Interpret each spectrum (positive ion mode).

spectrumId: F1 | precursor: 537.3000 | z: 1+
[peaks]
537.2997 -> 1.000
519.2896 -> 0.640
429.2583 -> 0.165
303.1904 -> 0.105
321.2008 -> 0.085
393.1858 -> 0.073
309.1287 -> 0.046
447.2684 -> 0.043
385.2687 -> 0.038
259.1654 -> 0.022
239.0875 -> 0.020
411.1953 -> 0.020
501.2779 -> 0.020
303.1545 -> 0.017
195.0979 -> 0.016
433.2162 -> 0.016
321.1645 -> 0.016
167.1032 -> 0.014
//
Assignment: Likely formula C27H46O9 ([M+Na]+, ion C27H46NaO9+). Confidence 0.99. tR 565 s.
Peak formulas, by exact mass: 537.2997 C27H46NaO9+ (precursor) | 519.2896 C27H44NaO8+ | 447.2684 C24H40NaO6+ | 429.2583 C24H38NaO5+ | 393.1858 C19H30NaO7+ | 385.2687 C23H38NaO3+ | 321.2008 C17H30NaO4+ | 309.1287 C14H22NaO6+ | 303.1904 C17H28NaO3+

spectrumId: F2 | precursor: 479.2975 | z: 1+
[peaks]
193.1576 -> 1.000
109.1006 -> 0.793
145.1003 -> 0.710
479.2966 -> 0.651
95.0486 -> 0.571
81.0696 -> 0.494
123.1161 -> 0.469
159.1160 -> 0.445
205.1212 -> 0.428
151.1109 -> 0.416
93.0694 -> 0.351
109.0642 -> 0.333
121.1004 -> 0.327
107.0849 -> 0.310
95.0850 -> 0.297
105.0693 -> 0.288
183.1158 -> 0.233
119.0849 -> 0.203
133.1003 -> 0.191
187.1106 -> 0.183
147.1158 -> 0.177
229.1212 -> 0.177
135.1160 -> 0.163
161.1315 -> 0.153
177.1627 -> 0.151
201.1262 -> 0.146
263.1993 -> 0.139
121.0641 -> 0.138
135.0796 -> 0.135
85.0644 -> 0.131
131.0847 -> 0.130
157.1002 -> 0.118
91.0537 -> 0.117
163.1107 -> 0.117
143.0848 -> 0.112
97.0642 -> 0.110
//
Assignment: Composition C27H43O7+; not identified further. Confidence 1.00. tR 565 s.
Peak formulas, by exact mass: 479.2966 C27H43O7+ (precursor) | 263.1993 C17H27O2+ | 229.1212 C15H17O2+ | 205.1212 C13H17O2+ | 201.1262 C14H17O+ | 193.1576 C13H21O+ | 187.1106 C13H15O+ | 183.1158 C14H15+ | 177.1627 C13H21+ | 163.1107 C11H15O+ | 161.1315 C12H17+ | 159.1160 C12H15+ | 157.1002 C12H13+ | 151.1109 C10H15O+ | 147.1158 C11H15+ | 145.1003 C11H13+ | 143.0848 C11H11+ | 135.1160 C10H15+ | 135.0796 C9H11O+ | 133.1003 C10H13+ | 131.0847 C10H11+ | 123.1161 C9H15+ | 121.1004 C9H13+ | 121.0641 C8H9O+ | 119.0849 C9H11+ | 109.1006 C8H13+ | 109.0642 C7H9O+ | 107.0849 C8H11+ | 105.0693 C8H9+ | 97.0642 C6H9O+ | 95.0850 C7H11+ | 95.0486 C6H7O+ | 93.0694 C7H9+ | 91.0537 C7H7+ | 85.0644 C5H9O+ | 81.0696 C6H9+

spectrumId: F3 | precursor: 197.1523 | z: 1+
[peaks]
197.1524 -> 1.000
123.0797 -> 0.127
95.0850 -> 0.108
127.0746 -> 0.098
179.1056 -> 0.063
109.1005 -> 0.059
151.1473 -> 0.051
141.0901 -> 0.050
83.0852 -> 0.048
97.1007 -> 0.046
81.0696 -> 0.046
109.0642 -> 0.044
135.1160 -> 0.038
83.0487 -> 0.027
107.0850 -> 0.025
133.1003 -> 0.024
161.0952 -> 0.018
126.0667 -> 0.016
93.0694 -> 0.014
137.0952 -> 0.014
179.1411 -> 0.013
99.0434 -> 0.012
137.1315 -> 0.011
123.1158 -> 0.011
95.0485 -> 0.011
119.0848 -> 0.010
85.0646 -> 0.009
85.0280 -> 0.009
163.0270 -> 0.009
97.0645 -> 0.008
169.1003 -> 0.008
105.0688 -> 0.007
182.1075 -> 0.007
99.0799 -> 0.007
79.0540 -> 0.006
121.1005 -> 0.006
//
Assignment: Composition C12H21O2+; not identified further. Confidence 1.00. tR 566 s.
Peak formulas, by exact mass: 197.1524 C12H21O2+ (precursor) | 179.1411 C12H19O+ | 151.1473 C11H19+ | 141.0901 C8H13O2+ | 137.1315 C10H17+ | 137.0952 C9H13O+ | 135.1160 C10H15+ | 133.1003 C10H13+ | 127.0746 C7H11O2+ | 123.1158 C9H15+ | 123.0797 C8H11O+ | 121.1005 C9H13+ | 119.0848 C9H11+ | 109.1005 C8H13+ | 109.0642 C7H9O+ | 107.0850 C8H11+ | 105.0688 C8H9+ | 99.0799 C6H11O+ | 99.0434 C5H7O2+ | 97.1007 C7H13+ | 97.0645 C6H9O+ | 95.0850 C7H11+ | 95.0485 C6H7O+ | 93.0694 C7H9+ | 85.0646 C5H9O+ | 85.0280 C4H5O2+ | 83.0852 C6H11+ | 83.0487 C5H7O+ | 81.0696 C6H9+ | 79.0540 C6H7+

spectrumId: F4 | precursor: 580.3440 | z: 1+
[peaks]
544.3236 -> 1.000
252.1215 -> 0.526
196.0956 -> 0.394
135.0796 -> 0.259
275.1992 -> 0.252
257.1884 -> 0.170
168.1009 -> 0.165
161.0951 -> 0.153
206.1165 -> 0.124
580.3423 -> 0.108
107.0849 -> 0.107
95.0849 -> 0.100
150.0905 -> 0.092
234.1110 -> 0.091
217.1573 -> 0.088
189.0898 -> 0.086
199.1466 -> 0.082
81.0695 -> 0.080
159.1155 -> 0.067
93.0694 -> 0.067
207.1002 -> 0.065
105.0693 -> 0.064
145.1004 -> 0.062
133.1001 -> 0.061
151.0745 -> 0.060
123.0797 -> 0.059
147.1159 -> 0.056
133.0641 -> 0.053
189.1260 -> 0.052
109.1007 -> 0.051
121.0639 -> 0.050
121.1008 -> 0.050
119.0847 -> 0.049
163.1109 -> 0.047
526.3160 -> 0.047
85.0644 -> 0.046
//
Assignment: Composition C31H50NO9+; not identified further. Confidence 0.94. tR 566 s.
Peak formulas, by exact mass: 580.3423 C31H50NO9+ (precursor) | 544.3236 C31H46NO7+ | 275.1992 C18H27O2+ | 257.1884 C18H25O+ | 252.1215 C13H18NO4+ | 234.1110 C13H16NO3+ | 217.1573 C15H21O+ | 207.1002 C12H15O3+ | 206.1165 C12H16NO2+ | 199.1466 C15H19+ | 196.0956 C10H14NO3+ | 189.1260 C13H17O+ | 189.0898 C12H13O2+ | 168.1009 C9H14NO2+ | 163.1109 C11H15O+ | 161.0951 C11H13O+ | 159.1155 C12H15+ | 151.0745 C9H11O2+ | 150.0905 C9H12NO+ | 147.1159 C11H15+ | 145.1004 C11H13+ | 135.0796 C9H11O+ | 133.1001 C10H13+ | 133.0641 C9H9O+ | 123.0797 C8H11O+ | 121.1008 C9H13+ | 121.0639 C8H9O+ | 119.0847 C9H11+ | 109.1007 C8H13+ | 107.0849 C8H11+ | 105.0693 C8H9+ | 95.0849 C7H11+ | 93.0694 C7H9+ | 85.0644 C5H9O+ | 81.0695 C6H9+

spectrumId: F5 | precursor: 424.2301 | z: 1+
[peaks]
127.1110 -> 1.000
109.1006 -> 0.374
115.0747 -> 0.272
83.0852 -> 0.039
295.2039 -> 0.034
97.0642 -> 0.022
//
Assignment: Ion formula probably C22H34NO7+. Confidence 0.68. tR 566 s.
Peak formulas, by exact mass: 127.1110 C8H15O+ | 115.0747 C6H11O2+ | 109.1006 C8H13+

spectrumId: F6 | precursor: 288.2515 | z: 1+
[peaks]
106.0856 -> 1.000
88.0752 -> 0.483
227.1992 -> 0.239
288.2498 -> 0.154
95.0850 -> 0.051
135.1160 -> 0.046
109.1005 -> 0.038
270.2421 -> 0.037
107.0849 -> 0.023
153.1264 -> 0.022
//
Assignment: Level 2: Lauryl diethanolamide | C16H33NO3 | [M+H]+ | CCCCCCCCCCCC(=O)N(CCO)CCO Chain isomers are possible. Compound class: Lipids and lipid-like molecules / Fatty Acyls. tR 569 s.
Peak formulas, by exact mass: 288.2498 C16H34NO3+ (precursor) | 227.1992 C14H27O2+ | 109.1005 C8H13+ | 106.0856 C4H12NO2+ | 95.0850 C7H11+ | 88.0752 C4H10NO+

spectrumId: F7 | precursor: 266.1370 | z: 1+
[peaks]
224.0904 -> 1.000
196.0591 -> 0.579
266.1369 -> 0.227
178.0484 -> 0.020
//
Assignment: Composition C14H20NO4+; not identified further. Confidence 0.99. tR 569 s.
Peak formulas, by exact mass: 266.1369 C14H20NO4+ (precursor) | 224.0904 C11H14NO4+ | 196.0591 C9H10NO4+

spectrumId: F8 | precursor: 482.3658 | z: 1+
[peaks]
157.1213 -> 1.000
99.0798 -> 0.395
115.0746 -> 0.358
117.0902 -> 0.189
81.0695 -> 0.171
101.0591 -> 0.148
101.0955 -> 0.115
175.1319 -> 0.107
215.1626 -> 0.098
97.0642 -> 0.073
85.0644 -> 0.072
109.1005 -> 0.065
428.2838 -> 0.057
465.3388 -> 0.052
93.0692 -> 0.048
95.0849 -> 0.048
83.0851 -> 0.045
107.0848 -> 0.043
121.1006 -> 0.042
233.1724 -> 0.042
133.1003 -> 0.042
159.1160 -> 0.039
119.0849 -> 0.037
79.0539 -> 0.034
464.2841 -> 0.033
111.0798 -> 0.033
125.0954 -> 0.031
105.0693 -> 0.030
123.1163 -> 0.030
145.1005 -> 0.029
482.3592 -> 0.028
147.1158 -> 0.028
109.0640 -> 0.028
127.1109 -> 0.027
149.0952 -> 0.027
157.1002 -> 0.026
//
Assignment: Likely formula C24H48O8 ([M+NH4]+, ion C24H52NO8+). Confidence 0.93. tR 569 s.
Peak formulas, by exact mass: 465.3388 C24H49O8+ | 233.1724 C12H25O4+ | 215.1626 C12H23O3+ | 175.1319 C9H19O3+ | 157.1213 C9H17O2+ | 133.1003 C10H13+ | 121.1006 C9H13+ | 117.0902 C6H13O2+ | 115.0746 C6H11O2+ | 109.1005 C8H13+ | 107.0848 C8H11+ | 101.0955 C6H13O+ | 101.0591 C5H9O2+ | 99.0798 C6H11O+ | 97.0642 C6H9O+ | 95.0849 C7H11+ | 93.0692 C7H9+ | 85.0644 C5H9O+ | 83.0851 C6H11+ | 81.0695 C6H9+

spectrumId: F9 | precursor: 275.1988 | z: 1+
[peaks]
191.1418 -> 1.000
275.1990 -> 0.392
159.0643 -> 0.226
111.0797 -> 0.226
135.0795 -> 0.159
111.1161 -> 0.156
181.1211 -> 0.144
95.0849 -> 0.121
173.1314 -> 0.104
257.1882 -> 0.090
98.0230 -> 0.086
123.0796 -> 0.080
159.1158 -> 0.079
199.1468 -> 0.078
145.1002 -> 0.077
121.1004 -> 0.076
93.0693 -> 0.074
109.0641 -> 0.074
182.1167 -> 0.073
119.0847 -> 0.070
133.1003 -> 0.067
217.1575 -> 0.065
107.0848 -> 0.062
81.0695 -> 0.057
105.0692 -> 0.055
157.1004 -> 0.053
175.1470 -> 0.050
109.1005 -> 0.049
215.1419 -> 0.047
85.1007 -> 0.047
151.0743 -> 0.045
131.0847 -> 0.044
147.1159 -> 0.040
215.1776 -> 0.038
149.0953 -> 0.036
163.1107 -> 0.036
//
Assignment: Composition C18H27O2+; not identified further. Confidence 1.00. tR 570 s.
Chance of each structure for C18H26O2 [M+H]+: CC(=O)C=CC=C(C)C=CC12OC1(C)CCCC2(C)C: 36% | CC(=O)CCC=C(C)C=CC1=C(C)C(=O)CCC1(C)C: 17% | CC(=O)CCC=C(C)C=CC1C(C)=CC(=O)CC1(C)C: 4% | CC(=O)C=CC1(C)C(C)CCC2(C)C(C)=CC(=O)CC21: 4% | other: 39%
Peak formulas, by exact mass: 275.1990 C18H27O2+ (precursor) | 257.1882 C18H25O+ | 217.1575 C15H21O+ | 215.1419 C15H19O+ | 199.1468 C15H19+ | 191.1418 C13H19O+ | 181.1211 C11H17O2+ | 175.1470 C13H19+ | 173.1314 C13H17+ | 159.1158 C12H15+ | 157.1004 C12H13+ | 151.0743 C9H11O2+ | 147.1159 C11H15+ | 145.1002 C11H13+ | 135.0795 C9H11O+ | 133.1003 C10H13+ | 131.0847 C10H11+ | 123.0796 C8H11O+ | 121.1004 C9H13+ | 119.0847 C9H11+ | 111.1161 C8H15+ | 111.0797 C7H11O+ | 109.1005 C8H13+ | 109.0641 C7H9O+ | 107.0848 C8H11+ | 105.0692 C8H9+ | 95.0849 C7H11+ | 93.0693 C7H9+ | 85.1007 C6H13+ | 81.0695 C6H9+

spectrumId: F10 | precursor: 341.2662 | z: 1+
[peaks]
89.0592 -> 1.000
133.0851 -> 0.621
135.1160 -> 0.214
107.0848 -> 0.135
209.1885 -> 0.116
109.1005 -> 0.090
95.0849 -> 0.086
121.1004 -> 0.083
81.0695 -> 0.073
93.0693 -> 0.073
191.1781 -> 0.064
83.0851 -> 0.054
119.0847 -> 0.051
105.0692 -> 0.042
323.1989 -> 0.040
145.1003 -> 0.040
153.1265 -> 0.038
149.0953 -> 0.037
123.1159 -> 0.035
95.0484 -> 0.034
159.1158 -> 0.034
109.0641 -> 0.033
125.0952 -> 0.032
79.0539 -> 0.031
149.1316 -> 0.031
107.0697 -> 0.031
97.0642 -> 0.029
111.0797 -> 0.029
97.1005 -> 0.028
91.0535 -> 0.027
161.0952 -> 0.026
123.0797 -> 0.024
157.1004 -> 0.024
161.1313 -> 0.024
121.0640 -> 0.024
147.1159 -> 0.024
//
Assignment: Composition C20H37O4+; not identified further. Confidence 1.00. tR 571 s.
Peak formulas, by exact mass: 209.1885 C14H25O+ | 191.1781 C14H23+ | 135.1160 C10H15+ | 121.1004 C9H13+ | 119.0847 C9H11+ | 109.1005 C8H13+ | 107.0848 C8H11+ | 105.0692 C8H9+ | 95.0849 C7H11+ | 93.0693 C7H9+ | 83.0851 C6H11+ | 81.0695 C6H9+

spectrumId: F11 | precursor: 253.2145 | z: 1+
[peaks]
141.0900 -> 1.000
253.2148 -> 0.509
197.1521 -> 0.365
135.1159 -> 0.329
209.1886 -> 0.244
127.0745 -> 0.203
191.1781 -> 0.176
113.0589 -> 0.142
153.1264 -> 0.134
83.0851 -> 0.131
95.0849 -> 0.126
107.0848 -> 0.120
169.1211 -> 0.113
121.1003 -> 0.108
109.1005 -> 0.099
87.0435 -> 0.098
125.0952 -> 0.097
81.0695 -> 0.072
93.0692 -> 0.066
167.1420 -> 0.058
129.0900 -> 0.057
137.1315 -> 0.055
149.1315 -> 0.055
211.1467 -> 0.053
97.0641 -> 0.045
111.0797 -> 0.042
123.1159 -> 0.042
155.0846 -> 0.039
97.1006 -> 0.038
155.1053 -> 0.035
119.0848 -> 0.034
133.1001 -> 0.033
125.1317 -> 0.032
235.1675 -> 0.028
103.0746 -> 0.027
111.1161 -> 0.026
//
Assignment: Composition C16H29O2+; not identified further. Confidence 0.98. tR 572 s.
Peak formulas, by exact mass: 253.2148 C16H29O2+ (precursor) | 209.1886 C14H25O+ | 197.1521 C12H21O2+ | 191.1781 C14H23+ | 169.1211 C10H17O2+ | 167.1420 C11H19O+ | 153.1264 C10H17O+ | 149.1315 C11H17+ | 141.0900 C8H13O2+ | 137.1315 C10H17+ | 135.1159 C10H15+ | 129.0900 C7H13O2+ | 127.0745 C7H11O2+ | 125.0952 C8H13O+ | 123.1159 C9H15+ | 121.1003 C9H13+ | 113.0589 C6H9O2+ | 111.0797 C7H11O+ | 109.1005 C8H13+ | 107.0848 C8H11+ | 97.0641 C6H9O+ | 95.0849 C7H11+ | 93.0692 C7H9+ | 87.0435 C4H7O2+ | 83.0851 C6H11+ | 81.0695 C6H9+

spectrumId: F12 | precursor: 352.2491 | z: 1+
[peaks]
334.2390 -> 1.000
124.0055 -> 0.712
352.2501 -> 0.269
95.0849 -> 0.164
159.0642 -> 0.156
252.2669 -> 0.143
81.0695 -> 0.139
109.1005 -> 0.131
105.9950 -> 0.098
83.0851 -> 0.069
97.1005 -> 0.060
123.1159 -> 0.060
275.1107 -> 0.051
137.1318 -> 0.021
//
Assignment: Likely formula C17H37NO4S ([M+H]+, ion C17H38NO4S+). Class: Organic sulfonic acids and derivatives. Confidence 0.98. tR 572 s.
Chance of each structure for C17H37NO4S [M+H]+: Capnine, CC(C)CCCCCCCCCCCC(O)C(N)CS(=O)(=O)O: 30% | CCCCCCCCCCCCCCC(O)C(N)CS(=O)(=O)O (in silico): 8% | other: 62%
Peak formulas, by exact mass: 352.2501 C17H38NO4S+ (precursor) | 334.2390 C17H36NO3S+ | 252.2669 C17H34N+ | 159.0642 C7H11O4+ | 124.0055 C2H6NO3S+ | 123.1159 C9H15+ | 109.1005 C8H13+ | 105.9950 C2H4NO2S+ | 97.1005 C7H13+ | 95.0849 C7H11+ | 83.0851 C6H11+ | 81.0695 C6H9+

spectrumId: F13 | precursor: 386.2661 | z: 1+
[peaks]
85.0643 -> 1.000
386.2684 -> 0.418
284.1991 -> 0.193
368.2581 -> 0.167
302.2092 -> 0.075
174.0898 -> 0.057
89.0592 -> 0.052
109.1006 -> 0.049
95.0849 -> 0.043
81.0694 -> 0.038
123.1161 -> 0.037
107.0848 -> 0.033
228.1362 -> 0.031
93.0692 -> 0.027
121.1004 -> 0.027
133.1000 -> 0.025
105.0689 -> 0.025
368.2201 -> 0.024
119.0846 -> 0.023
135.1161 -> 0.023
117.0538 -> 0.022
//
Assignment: Likely formula C24H35NO3 ([M+H]+, ion C24H36NO3+). Confidence 0.85. tR 572 s.
Peak formulas, by exact mass: 386.2684 C24H36NO3+ (precursor) | 302.2092 C19H28NO2+ | 284.1991 C19H26NO+ | 174.0898 C11H12NO+ | 109.1006 C8H13+ | 95.0849 C7H11+ | 85.0643 C5H9O+

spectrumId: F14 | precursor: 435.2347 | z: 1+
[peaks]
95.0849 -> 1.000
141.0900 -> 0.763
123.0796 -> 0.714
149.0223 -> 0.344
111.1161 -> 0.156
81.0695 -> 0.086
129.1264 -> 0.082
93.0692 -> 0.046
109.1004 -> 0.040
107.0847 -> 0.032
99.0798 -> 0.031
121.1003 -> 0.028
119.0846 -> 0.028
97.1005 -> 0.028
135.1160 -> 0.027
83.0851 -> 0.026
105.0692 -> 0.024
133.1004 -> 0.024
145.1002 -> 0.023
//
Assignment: Likely formula C24H34O7 ([M+H]+, ion C24H35O7+). Confidence 0.82. tR 573 s.
Peak formulas, by exact mass: 149.0223 C8H5O3+ | 141.0900 C8H13O2+ | 129.1264 C8H17O+ | 123.0796 C8H11O+ | 111.1161 C8H15+ | 95.0849 C7H11+ | 93.0692 C7H9+ | 81.0695 C6H9+

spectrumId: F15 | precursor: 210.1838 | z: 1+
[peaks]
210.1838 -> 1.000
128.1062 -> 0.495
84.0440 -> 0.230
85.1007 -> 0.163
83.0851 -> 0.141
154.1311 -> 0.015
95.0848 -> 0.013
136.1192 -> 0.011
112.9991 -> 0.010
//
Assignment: Composition C13H24NO+; not identified further. Confidence 1.00. tR 575 s.
Peak formulas, by exact mass: 210.1838 C13H24NO+ (precursor) | 128.1062 C7H14NO+ | 85.1007 C6H13+ | 84.0440 C4H6NO+ | 83.0851 C6H11+

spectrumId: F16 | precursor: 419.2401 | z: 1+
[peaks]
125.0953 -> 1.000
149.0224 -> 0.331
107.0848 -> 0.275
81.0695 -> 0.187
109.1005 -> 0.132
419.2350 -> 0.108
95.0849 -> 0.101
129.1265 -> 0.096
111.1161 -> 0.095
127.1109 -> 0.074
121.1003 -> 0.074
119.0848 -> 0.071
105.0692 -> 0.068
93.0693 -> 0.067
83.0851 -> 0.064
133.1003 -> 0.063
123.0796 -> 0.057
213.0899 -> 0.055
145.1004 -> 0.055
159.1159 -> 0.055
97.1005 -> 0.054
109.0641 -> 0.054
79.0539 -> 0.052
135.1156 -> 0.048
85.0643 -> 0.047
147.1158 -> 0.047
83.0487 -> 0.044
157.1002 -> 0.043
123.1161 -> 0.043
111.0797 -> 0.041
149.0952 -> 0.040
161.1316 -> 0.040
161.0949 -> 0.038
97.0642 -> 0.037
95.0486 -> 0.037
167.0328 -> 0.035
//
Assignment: Ion formula probably C24H35O6+. Confidence 0.85. tR 575 s.
Peak formulas, by exact mass: 213.0899 C14H13O2+ | 159.1159 C12H15+ | 157.1002 C12H13+ | 149.0952 C10H13O+ | 149.0224 C8H5O3+ | 147.1158 C11H15+ | 145.1004 C11H13+ | 135.1156 C10H15+ | 133.1003 C10H13+ | 129.1265 C8H17O+ | 127.1109 C8H15O+ | 125.0953 C8H13O+ | 123.1161 C9H15+ | 123.0796 C8H11O+ | 121.1003 C9H13+ | 119.0848 C9H11+ | 111.1161 C8H15+ | 111.0797 C7H11O+ | 109.1005 C8H13+ | 109.0641 C7H9O+ | 107.0848 C8H11+ | 105.0692 C8H9+ | 97.1005 C7H13+ | 95.0849 C7H11+ | 93.0693 C7H9+ | 85.0643 C5H9O+ | 83.0851 C6H11+ | 83.0487 C5H7O+ | 81.0695 C6H9+ | 79.0539 C6H7+

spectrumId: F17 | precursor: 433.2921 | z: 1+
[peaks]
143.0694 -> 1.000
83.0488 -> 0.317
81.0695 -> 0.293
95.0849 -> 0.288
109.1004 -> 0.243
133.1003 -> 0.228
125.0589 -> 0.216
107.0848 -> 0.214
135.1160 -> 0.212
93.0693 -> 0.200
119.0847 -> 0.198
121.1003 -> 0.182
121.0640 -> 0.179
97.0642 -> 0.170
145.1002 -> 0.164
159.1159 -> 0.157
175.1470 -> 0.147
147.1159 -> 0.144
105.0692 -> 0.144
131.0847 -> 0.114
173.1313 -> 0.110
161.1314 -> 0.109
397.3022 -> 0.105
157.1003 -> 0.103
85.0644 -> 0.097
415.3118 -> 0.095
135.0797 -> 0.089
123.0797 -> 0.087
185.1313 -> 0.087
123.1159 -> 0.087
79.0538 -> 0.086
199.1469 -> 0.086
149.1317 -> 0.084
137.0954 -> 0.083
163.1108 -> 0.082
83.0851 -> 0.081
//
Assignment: Composition C26H41O5+; not identified further. Confidence 1.00. tR 577 s.
Peak formulas, by exact mass: 199.1469 C15H19+ | 185.1313 C14H17+ | 175.1470 C13H19+ | 173.1313 C13H17+ | 163.1108 C11H15O+ | 161.1314 C12H17+ | 159.1159 C12H15+ | 157.1003 C12H13+ | 149.1317 C11H17+ | 147.1159 C11H15+ | 145.1002 C11H13+ | 143.0694 C7H11O3+ | 137.0954 C9H13O+ | 135.1160 C10H15+ | 135.0797 C9H11O+ | 133.1003 C10H13+ | 131.0847 C10H11+ | 125.0589 C7H9O2+ | 123.1159 C9H15+ | 123.0797 C8H11O+ | 121.1003 C9H13+ | 121.0640 C8H9O+ | 119.0847 C9H11+ | 109.1004 C8H13+ | 107.0848 C8H11+ | 105.0692 C8H9+ | 97.0642 C6H9O+ | 95.0849 C7H11+ | 93.0693 C7H9+ | 85.0644 C5H9O+ | 83.0851 C6H11+ | 83.0488 C5H7O+ | 81.0695 C6H9+ | 79.0538 C6H7+

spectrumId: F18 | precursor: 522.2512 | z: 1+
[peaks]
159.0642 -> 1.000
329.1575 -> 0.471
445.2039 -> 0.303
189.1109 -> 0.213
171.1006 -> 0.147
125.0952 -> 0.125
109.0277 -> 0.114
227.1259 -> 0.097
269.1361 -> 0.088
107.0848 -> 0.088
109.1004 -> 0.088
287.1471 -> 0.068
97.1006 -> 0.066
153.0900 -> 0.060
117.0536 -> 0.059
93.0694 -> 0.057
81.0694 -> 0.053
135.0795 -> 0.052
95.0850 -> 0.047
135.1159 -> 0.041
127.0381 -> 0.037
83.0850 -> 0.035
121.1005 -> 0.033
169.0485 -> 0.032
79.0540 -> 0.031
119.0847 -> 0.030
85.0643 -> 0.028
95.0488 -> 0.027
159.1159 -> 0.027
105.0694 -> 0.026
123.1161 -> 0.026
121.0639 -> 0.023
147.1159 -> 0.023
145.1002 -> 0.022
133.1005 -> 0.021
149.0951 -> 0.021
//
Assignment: Likely formula C23H36O12 ([M+NH4]+, ion C23H40NO12+). Confidence 1.00. tR 577 s.
Peak formulas, by exact mass: 445.2039 C21H33O10+ | 329.1575 C16H25O7+ | 287.1471 C14H23O6+ | 269.1361 C14H21O5+ | 227.1259 C12H19O4+ | 189.1109 C9H17O4+ | 171.1006 C9H15O3+ | 159.0642 C7H11O4+ | 153.0900 C9H13O2+ | 135.1159 C10H15+ | 135.0795 C9H11O+ | 125.0952 C8H13O+ | 117.0536 C5H9O3+ | 109.1004 C8H13+ | 109.0277 C6H5O2+ | 107.0848 C8H11+ | 97.1006 C7H13+ | 95.0850 C7H11+ | 93.0694 C7H9+ | 81.0694 C6H9+

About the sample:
Source given for the study: environmental samples
Acquired on: Q Exactive
Preparation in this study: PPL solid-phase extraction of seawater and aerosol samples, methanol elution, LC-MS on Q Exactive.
This injection: time: bloom 2A; extract: PPL solid-phase extraction, methanol elution
Project: IIN - MART2018 Sea Spray Aerosol
Tags: Aerosol, DOM, Sea Spray Aerosol, Non-targted metabolomics
